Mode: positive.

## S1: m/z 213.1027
[195.0921,100.0] <C13H11N2+ (loss of H2O)>
[196.0957,16.1]
[213.1025,43.0] <C13H13N2O+ precursor>
Annotation: Likely formula C13H12N2O ([M+H]+, ion C13H13N2O+). Observed at 154 s.
Chance of each structure for C13H12N2O [M+H]+: 0.28 Cordysinin C, CC(O)c1nccc2c1[nH]c1ccccc12 | 0.06 1-(9H-pyrido[3,4-b]indol-3-yl)ethanol, CC(O)c1cc2c(cn1)[nH]c1ccccc12 | 0.05 2-(9H-beta-Carbolin-1-yl)ethanol, OCCc1nccc2c1[nH]c1ccccc12 | 0.61 something else

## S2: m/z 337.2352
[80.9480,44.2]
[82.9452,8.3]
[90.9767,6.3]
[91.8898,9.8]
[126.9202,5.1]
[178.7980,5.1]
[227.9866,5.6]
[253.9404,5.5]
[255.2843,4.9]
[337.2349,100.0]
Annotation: No annotation. Observed at 286 s.

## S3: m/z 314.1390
[74.0968,5.2]
[77.0933,4.1]
[93.0701,4.3] <C7H9+>
[121.0650,35.4] <C8H9O+ (loss of C10H11NO3)>
[122.0683,5.5]
[145.0287,30.2] <C9H5O2+ (loss of C9H15NO2)>
[177.0548,100.0] <C10H9O3+ (loss of C8H11NO)>
[178.0584,13.4]
[254.2749,4.3]
[314.1389,16.4] <C18H20NO4+ precursor>
Annotation: Level 2: feruloyltyramine | C18H19NO4 | [M+H]+ | COc1cc(C=CC(O)=NCCc2ccc(O)cc2)ccc1O. Belongs to Benzenoids > Phenols. Observed at 202 s.

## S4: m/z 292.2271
[63.0138,3.9]
[80.9482,4.1]
[97.1008,3.9] <C7H13+ (loss of C11H17NO2)>
[125.0963,4.1] <C8H13O+ (loss of C10H17NO)>
[135.9862,4.3]
[233.1178,4.2]
[274.2168,18.5] <C18H28NO+ (loss of H2O)>
[275.2012,6.0] <C18H27O2+ (loss of NH3)>
[275.2198,5.2]
[292.2270,100.0] <C18H30NO2+ precursor>
Annotation: Ion formula C18H30NO2+; adduct and structure open. Observed at 209 s.

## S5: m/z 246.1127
[80.0497,8.8] <C5H6N+ (loss of C9H10O3)>
[121.0650,100.0] <C8H9O+ (loss of C6H7NO2)>
[121.1013,11.0] <C9H13+ (loss of C5H3NO3)>
[124.0871,51.5]
[139.1121,11.0]
[188.1071,13.0] <C12H14NO+ (loss of C2H2O2)>
[200.1076,41.7] <C13H14NO+ (loss of CH2O2)>
[205.1313,12.8]
[228.1020,79.2] <C14H14NO2+ (loss of H2O)>
[229.1055,18.4]
Annotation: Ion formula C14H16NO3+; adduct and structure open. Observed at 188 s.

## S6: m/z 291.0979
[130.0654,100.0] <C9H8N+ (loss of C5H7NO5)>
[146.0603,20.0] <C9H8NO+ (loss of C5H7NO4)>
[159.0918,66.7] <C10H11N2+ (loss of C4H4O5)>
[170.0966,19.1] <C12H12N+ (loss of C2H3NO5)>
[184.0758,31.2] <C12H10NO+ (loss of C2H5NO4)>
[185.0714,32.1] <C11H9N2O+ (loss of C3H6O4)>
[188.0710,46.9] <C11H10NO2+ (loss of C3H5NO3)>
[201.1029,20.2] <C12H13N2O+ (loss of C2H2O4)>
[227.0815,74.0] <C13H11N2O2+ (loss of CH2O2 + H2O)>
[245.0922,79.5] <C13H13N2O3+ (loss of CH2O2)>
Annotation: Ion C14H15N2O5+; neutral C14H14N2O5, RDBE 9; structure open. Observed at 168 s.

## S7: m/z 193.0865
[89.0597,33.0]
[105.0701,57.8] <C8H9+ (loss of C3H4O3)>
[119.0494,39.7] <C8H7O+ (loss of C3H6O2)>
[128.0194,44.9]
[133.0651,77.1] <C9H9O+ (loss of C2H4O2)>
[135.0442,79.9] <C8H7O2+ (loss of C3H6O)>
[148.0759,31.7]
[149.0600,33.9] <C9H9O2+ (loss of C2H4O)>
[161.0600,100.0] <C10H9O2+ (loss of CH4O)>
[170.9733,32.3]
Annotation: Ion formula C11H13O3+; adduct and structure open. Observed at 158 s.
Chance of each structure for C11H12O3 [M+H]+: 0.10 methyl 4-methoxycinnamate, COC(=O)C=Cc1ccc(OC)cc1 | 0.90 something else

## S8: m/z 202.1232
[174.0916,25.9] <C11H12NO+ (loss of C2H4)>
[175.0949,3.1]
[202.1231,100.0] <C13H16NO+ precursor>
Annotation: Ion formula C13H16NO+; adduct and structure open. Likely class: Quinolines and derivatives. Observed at 165 s.
Chance of each structure for C13H15NO [M+H]+: 0.26 6-ethoxy-2,4-dimethylquinoline, CCOc1ccc2nc(C)cc(C)c2c1 | 0.74 something else

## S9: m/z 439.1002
[277.0472,100.0] <C15H10NaO4+ (loss of C6H10O5)>
[278.0503,19.0]
[439.1000,28.1] <C21H20NaO9+ precursor>
Annotation: Likely formula C21H20O9 ([M+Na]+, ion C21H20NaO9+). Observed at 156 s.
Chance of each structure for C21H20O9 [M+Na]+: 0.30 Daidzin, O=c1c(-c2ccc(O)cc2)coc2cc(OC3OC(CO)C(O)C(O)C3O)ccc12 | 0.70 something else

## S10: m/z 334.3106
[55.0548,17.8] <C4H7+>
[69.0703,10.3] <C5H9+>
[72.0811,91.8] <C4H10N+>
[80.9479,8.3]
[89.0599,9.2]
[90.9766,17.0]
[98.0601,51.0] <C5H8NO+>
[151.0966,11.6]
[154.1229,10.0] <C9H16NO+ (loss of C13H24)>
[334.3105,100.0] <C22H40NO+ precursor>
Annotation: Ion formula C22H40NO+; adduct and structure open. Likely class: Pyrrolidines. Observed at 422 s.

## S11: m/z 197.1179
[93.0699,11.6] <C7H9+ (loss of C4H8O3)>
[106.9921,8.8]
[107.0856,37.7] <C8H11+ (loss of C3H6O3)>
[133.1015,30.7] <C10H13+ (loss of CH2O2 + H2O)>
[135.1171,61.7] <C10H15+ (loss of CH2O3)>
[158.0031,9.6]
[161.0962,22.4] <C11H13O+ (loss of 2 H2O)>
[179.1068,100.0] <C11H15O2+ (loss of H2O)>
[180.1100,14.1]
[197.1177,94.1] <C11H17O3+ precursor>
Annotation: Level 2: Loliolide | C11H16O3 | [M+H]+ | CC1(C)CC(O)CC2(C)OC(=O)C=C12. Class: Benzofurans. Observed at 170 s.

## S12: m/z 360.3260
[57.0704,7.0] <C4H9+>
[58.9256,5.5]
[71.0857,5.9] <C5H11+>
[80.9481,9.6]
[105.0700,100.0] <C8H9+>
[122.0967,64.7] <C8H12N+>
[184.8892,15.3]
[193.8842,5.8]
[309.3694,5.4]
[360.3267,43.2] <C24H42NO+ precursor>
Annotation: Likely formula C24H41NO ([M+H]+, ion C24H42NO+). Likely class: Fatty Acyls. Observed at 438 s.
Chance of each structure for C24H41NO [M+H]+: 0.30 C16 0 N-Acyl 2-phenylethylamine, CCCCCCCCCCCCCCCC(=O)NCCc1ccccc1 | 0.70 something else

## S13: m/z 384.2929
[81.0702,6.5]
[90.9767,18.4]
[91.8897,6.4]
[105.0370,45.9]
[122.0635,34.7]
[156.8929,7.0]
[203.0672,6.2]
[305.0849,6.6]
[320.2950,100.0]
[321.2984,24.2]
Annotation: No confident match or formula. Observed at 344 s.

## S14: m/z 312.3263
[88.0757,3.1] <C4H10NO+>
[90.9767,7.1]
[102.0915,3.2] <C5H12NO+>
[107.9669,2.9]
[130.8976,2.0]
[158.9642,2.0]
[184.8894,4.6]
[256.2638,26.1] <C16H34NO+ (loss of C4H8)>
[257.2672,2.3]
[312.3262,100.0] <C20H42NO+ precursor>
Annotation: Likely formula C20H41NO ([M+H]+, ion C20H42NO+). Observed at 432 s.
Chance of each structure for C20H41NO [M+H]+: 0.30 N-butylhexadecanamide, CCCCCCCCCCCCCCCC(=O)NCCCC | 0.03 Palmitamide, N-isobutyl-, CCCCCCCCCCCCCCCC(=O)NCC(C)C | 0.67 something else

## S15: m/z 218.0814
[91.8892,14.4]
[95.0492,100.0] <C6H7O+ (loss of C6H5NO2)>
[144.0811,48.5] <C10H10N+ (loss of C2H2O3)>
[154.0654,21.2] <C11H8N+ (loss of CH2O2 + H2O)>
[172.0759,75.6] <C11H10NO+ (loss of CH2O2)>
[176.0709,22.0] <C10H10NO2+ (loss of C2H2O)>
[182.0605,14.6] <C12H8NO+ (loss of 2 H2O)>
[190.0866,24.8] <C11H12NO2+ (loss of CO)>
[200.0711,77.5] <C12H10NO2+ (loss of H2O)>
[218.0813,22.6] <C12H12NO3+ precursor>
Annotation: Ion formula C12H12NO3+; adduct and structure open. Observed at 153 s.
Chance of each structure for C12H13NO4 [M+H-H2O]+: 0.30 O=Cc1ccc(CO)n1Cc1ccc(CO)o1 | 0.70 something else

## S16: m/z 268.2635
[57.0703,26.2] <C4H9+>
[58.0292,28.0] <C2H4NO+>
[69.0703,25.3] <C5H9+ (loss of C12H25NO)>
[83.0858,25.8] <C6H11+ (loss of C11H23NO)>
[90.9767,19.0]
[97.1012,17.2] <C7H13+ (loss of C10H21NO)>
[100.0757,16.7] <C5H10NO+ (loss of C12H24)>
[114.0917,16.5] <C6H12NO+ (loss of C11H22)>
[128.1074,19.8] <C7H14NO+ (loss of C10H20)>
[268.2636,100.0] <C17H34NO+ precursor>
Annotation: Ion formula C17H34NO+; adduct and structure open. Likely class: Fatty Acyls. Observed at 370 s.

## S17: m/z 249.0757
[95.0857,3.5]
[161.0600,3.2] <C10H9O2+ (loss of C3H4O3)>
[167.8025,2.7]
[175.0755,8.3] <C11H11O2+ (loss of C2H2O3)>
[203.0707,22.1] <C12H11O3+ (loss of CH2O2)>
[224.9272,2.9]
[232.1691,4.2]
[234.0520,8.0] <C12H10O5+•>
[236.0139,3.3]
[249.0757,100.0] <C13H13O5+ precursor>
Annotation: Likely formula C13H12O5 ([M+H]+, ion C13H13O5+). Observed at 192 s.

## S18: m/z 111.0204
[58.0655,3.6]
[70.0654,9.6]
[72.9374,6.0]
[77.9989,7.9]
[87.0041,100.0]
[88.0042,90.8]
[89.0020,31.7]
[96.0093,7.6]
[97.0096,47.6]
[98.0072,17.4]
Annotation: Unknown. Observed at 352 s.

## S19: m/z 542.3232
[67.0546,8.3] <C5H7+>
[81.0700,12.1] <C6H9+>
[86.0965,38.4] <C5H12N+>
[95.0856,8.1] <C7H11+>
[104.1071,9.5] <C5H14NO+>
[109.1014,6.1] <C8H13+>
[146.9820,100.0] <C2H5NaO4P+>
[184.0739,21.8]
[337.2737,18.5] <C21H37O3+>
[483.2478,14.6] <C23H41NaO7P+ (loss of C3H9N)>
Annotation: Likely formula C26H50NO7P ([M+Na]+, ion C26H50NNaO7P+). Likely class: Glycerophospholipids. Observed at 301 s.

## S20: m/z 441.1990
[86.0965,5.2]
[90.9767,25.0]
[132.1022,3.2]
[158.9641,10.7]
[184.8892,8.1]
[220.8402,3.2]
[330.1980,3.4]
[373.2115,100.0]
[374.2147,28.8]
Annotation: No confident match or formula. Observed at 390 s.

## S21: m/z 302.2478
[81.0700,71.1] <C6H9+>
[93.0699,67.6] <C7H9+>
[105.0700,69.5] <C8H9+ (loss of C12H23NO)>
[119.0857,58.5] <C9H11+ (loss of C11H21NO)>
[121.1013,60.9] <C9H13+ (loss of C11H19NO)>
[131.0857,70.3] <C10H11+ (loss of C10H21NO)>
[133.1015,74.1] <C10H13+ (loss of C10H19NO)>
[201.1642,56.0] <C15H21+ (loss of C5H11NO)>
[285.2212,100.0] <C20H29O+ (loss of NH3)>
[302.2479,76.3] <C20H32NO+ precursor>
Annotation: Ion formula C20H32NO+; adduct and structure open. Observed at 350 s.

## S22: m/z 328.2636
[67.0546,62.9] <C5H7+>
[81.0700,68.4] <C6H9+>
[91.0542,70.4] <C7H7+>
[93.0698,70.1] <C7H9+>
[119.0857,69.4] <C9H11+>
[131.0858,99.1] <C10H11+ (loss of C12H23NO)>
[145.1014,80.3] <C11H13+ (loss of C11H21NO)>
[159.1168,64.1] <C12H15+ (loss of C10H19NO)>
[311.2367,100.0] <C22H31O+ (loss of NH3)>
[328.2632,82.7] <C22H34NO+ precursor>
Annotation: Ion formula C22H34NO+; adduct and structure open. Observed at 367 s.

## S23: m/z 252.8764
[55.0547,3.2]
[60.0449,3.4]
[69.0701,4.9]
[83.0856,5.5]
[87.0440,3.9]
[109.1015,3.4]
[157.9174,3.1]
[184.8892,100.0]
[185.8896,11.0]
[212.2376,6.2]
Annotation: Unassigned. Observed at 398 s.

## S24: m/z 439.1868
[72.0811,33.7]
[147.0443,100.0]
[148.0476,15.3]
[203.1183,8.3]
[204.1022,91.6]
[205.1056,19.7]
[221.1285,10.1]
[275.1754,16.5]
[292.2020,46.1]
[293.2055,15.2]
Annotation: Not annotated. Observed at 166 s.

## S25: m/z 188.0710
[72.0810,13.8]
[81.0337,9.7] <C5H5O+ (loss of C6H5NO)>
[95.0492,100.0] <C6H7O+ (loss of C5H3NO)>
[96.0527,10.0]
[117.0576,8.8]
[144.0811,20.4] <C10H10N+ (loss of CO2)>
[146.0602,22.0] <C9H8NO+ (loss of C2H2O)>
[160.0759,21.7] <C10H10NO+ (loss of CO)>
[170.0602,12.9] <C11H8NO+ (loss of H2O)>
[188.0711,11.9] <C11H10NO2+ precursor>
Annotation: Ion formula C11H10NO2+; adduct and structure open. Observed at 184 s.

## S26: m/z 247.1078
[124.0872,28.4]
[130.0654,37.3] <C9H8N+ indolylmethyl (quinolinium)>
[146.0604,24.0] <C9H8NO+ (loss of C4H7NO2)>
[159.0917,100.0] <C10H11N2+ tryptophan immonium>
[187.0871,12.9] <C11H11N2O+ (loss of C2H4O2)>
[188.0710,97.8] <C11H10NO2+ (loss of C2H5NO)>
[189.0745,15.7]
[201.1027,68.6] <C12H13N2O+ (loss of CH2O2)>
[202.1062,9.9]
[205.0974,17.1] <C11H13N2O2+ (loss of C2H2O)>
Annotation: Neutral formula C13H14N2O3 ([M+H]+); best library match N-Acetyltryptophan, SMILES CC(=O)NC(Cc1c[nH]c2ccccc12)C(=O)O. A positional isomer or stereoisomer could give the same spectrum. Compound class: Organic acids and derivatives > Carboxylic acids and derivatives. Observed at 171 s.

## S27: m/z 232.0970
[91.0543,20.6] <C7H7+ (loss of C6H7NO3)>
[95.0855,3.0]
[158.0964,15.5] <C11H12N+ (loss of C2H2O3)>
[164.9206,3.1]
[164.9301,4.3]
[186.0917,100.0] <C12H12NO+ (loss of CH2O2)>
[187.0951,16.5]
[232.0969,6.2] <C13H14NO3+ precursor>
Annotation: Likely formula C13H13NO3 ([M+H]+, ion C13H14NO3+). Observed at 183 s.

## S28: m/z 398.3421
[67.0546,20.3] <C5H7+>
[71.0858,33.2] <C5H11+>
[81.0701,21.8] <C6H9+>
[88.1121,100.0] <C5H14N+>
[91.0542,21.2] <C7H7+>
[93.0699,18.5] <C7H9+>
[95.0858,20.2] <C7H11+>
[107.0856,16.1] <C8H11+>
[131.0857,20.9] <C10H11+>
[133.1013,17.0] <C10H13+>
Annotation: C27H43NO, seen as [M+H]+: *NCCCCC with * = one 22:6 acyl chain. Double-bond position and branching are not determined. Observed at 420 s.

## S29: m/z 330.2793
[67.0546,28.8] <C5H7+>
[72.0447,100.0] <C3H6NO+>
[81.0700,34.1] <C6H9+>
[91.0542,34.1] <C7H7+>
[93.0700,39.6] <C7H9+>
[105.0700,31.6] <C8H9+>
[114.0917,26.4] <C6H12NO+>
[119.0858,37.7] <C9H11+>
[121.1016,22.7] <C9H13+>
[133.1014,19.7] <C10H13+ (loss of C12H23NO)>
Annotation: Ion formula C22H36NO+; adduct and structure open. Observed at 386 s.

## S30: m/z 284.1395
[70.0655,4.8]
[130.0654,100.0] <C9H8N+ indolylmethyl (quinolinium)>
[131.0688,10.4]
[132.0811,5.4] <C9H10N+ (loss of C7H8N2O2)>
[170.0603,11.8] <C11H8NO+ (loss of C5H10N2O)>
[267.1128,5.0]
[284.1389,19.3] <C16H18N3O2+ precursor>
Annotation: Level 2: cyclo(L-Trp-L-Pro) | C16H17N3O2 | [M+H]+ | O=C1NC(Cc2c[nH]c3ccccc23)C(=O)N2CCCC12. (Organic acids and derivatives > Carboxylic acids and derivatives). Observed at 175 s.

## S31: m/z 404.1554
[91.0543,76.4] <C7H7+>
[92.0576,4.2]
[121.0286,4.2] <C7H5O2+>
[137.0601,9.0] <C8H9O2+>
[141.0186,7.3] <C6H5O4+>
[193.0865,100.0] <C11H13O3+>
[194.0898,12.0]
[211.0969,17.0] <C11H15O4+ (loss of C6H11NO6)>
Annotation: Likely formula C17H22O10 ([M+NH4]+, ion C17H26NO10+). Likely class: Organooxygen compounds. Observed at 157 s.
Chance of each structure for C17H22O10 [M+NH4]+: 0.07 O=C(Cc1ccccc1)OCC(CO)OC1OC(C(=O)O)C(O)C(O)C1O (in silico) | 0.04 O=C(Cc1ccccc1)OCC(O)COC1OC(C(=O)O)C(O)C(O)C1O (in silico) | 0.89 something else

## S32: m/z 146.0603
[58.0656,4.6]
[72.0810,4.8]
[91.0543,4.5] <C7H7+ (loss of C2HNO)>
[100.0756,3.5]
[100.1121,39.3]
[101.1155,5.0]
[118.0653,100.0] <C8H8N+ (loss of CO)>
[119.0687,9.8]
[123.9647,7.3]
[146.0603,44.3] <C9H8NO+ precursor>
Annotation: Ion formula C9H8NO+; adduct and structure open. Likely class: Indoles and derivatives. Observed at 173 s.

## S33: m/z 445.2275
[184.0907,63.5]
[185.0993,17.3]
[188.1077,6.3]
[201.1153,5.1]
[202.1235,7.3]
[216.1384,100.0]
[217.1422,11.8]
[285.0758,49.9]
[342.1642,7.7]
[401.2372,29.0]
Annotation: Unknown. Observed at 162 s.

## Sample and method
Species: Mus musculus
MS platform: Q Exactive
This injection: a blank or control run
Material: feces
Data set: Mono-Colonized GF Reporter Mice
Keywords: Germ-free, Mouse
